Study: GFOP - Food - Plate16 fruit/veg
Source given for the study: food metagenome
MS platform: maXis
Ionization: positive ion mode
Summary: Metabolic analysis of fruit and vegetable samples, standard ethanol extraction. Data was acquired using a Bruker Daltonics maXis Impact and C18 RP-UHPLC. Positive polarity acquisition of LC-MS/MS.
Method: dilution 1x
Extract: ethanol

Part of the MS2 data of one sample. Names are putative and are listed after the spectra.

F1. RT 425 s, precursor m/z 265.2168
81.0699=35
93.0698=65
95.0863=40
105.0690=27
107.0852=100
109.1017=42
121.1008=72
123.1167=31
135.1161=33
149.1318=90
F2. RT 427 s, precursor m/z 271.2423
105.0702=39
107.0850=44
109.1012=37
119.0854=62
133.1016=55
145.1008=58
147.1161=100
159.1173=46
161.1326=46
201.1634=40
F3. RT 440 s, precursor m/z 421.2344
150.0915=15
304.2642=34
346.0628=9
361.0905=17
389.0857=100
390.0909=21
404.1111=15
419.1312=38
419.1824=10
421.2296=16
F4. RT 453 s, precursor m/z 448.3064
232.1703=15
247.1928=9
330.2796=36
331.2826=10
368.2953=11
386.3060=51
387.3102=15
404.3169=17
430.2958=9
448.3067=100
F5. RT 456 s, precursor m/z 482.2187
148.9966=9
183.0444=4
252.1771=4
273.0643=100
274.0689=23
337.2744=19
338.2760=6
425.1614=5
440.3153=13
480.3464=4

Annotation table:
F1 (265.2168): Composition C17H29O2+; not identified further.
Assigned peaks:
  149.1318 = C11H17+
  135.1161 = C10H15+
  123.1167 = C9H15+
  121.1008 = C9H13+
  109.1017 = C8H13+
  107.0852 = C8H11+
  105.0690 = C8H9+
  95.0863 = C7H11+
  93.0698 = C7H9+
  81.0699 = C6H9+
F2 (271.2423): Composition C20H31+; not identified further.
Assigned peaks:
  201.1634 = C15H21+ (loss of C5H10)
  161.1326 = C12H17+
  159.1173 = C12H15+
  147.1161 = C11H15+
  145.1008 = C11H13+
  133.1016 = C10H13+
  119.0854 = C9H11+
  109.1012 = C8H13+
  107.0850 = C8H11+
  105.0702 = C8H9+
F3 (421.2344): Not annotated.
F4 (448.3064): Tentative composition C26H42NO5+.
Assigned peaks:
  448.3067 = precursor
  430.2958 = C26H40NO4+ (loss of H2O)
  404.3169 = C25H42NO3+ (loss of CO2)
  386.3060 = C25H40NO2+ (loss of CH2O3)
  368.2953 = C25H38NO+ (loss of CH4O4)
  330.2796 = C22H36NO+
  247.1928 = C16H25NO+•
  232.1703 = C15H22NO+
F5 (482.2187): Unassigned.
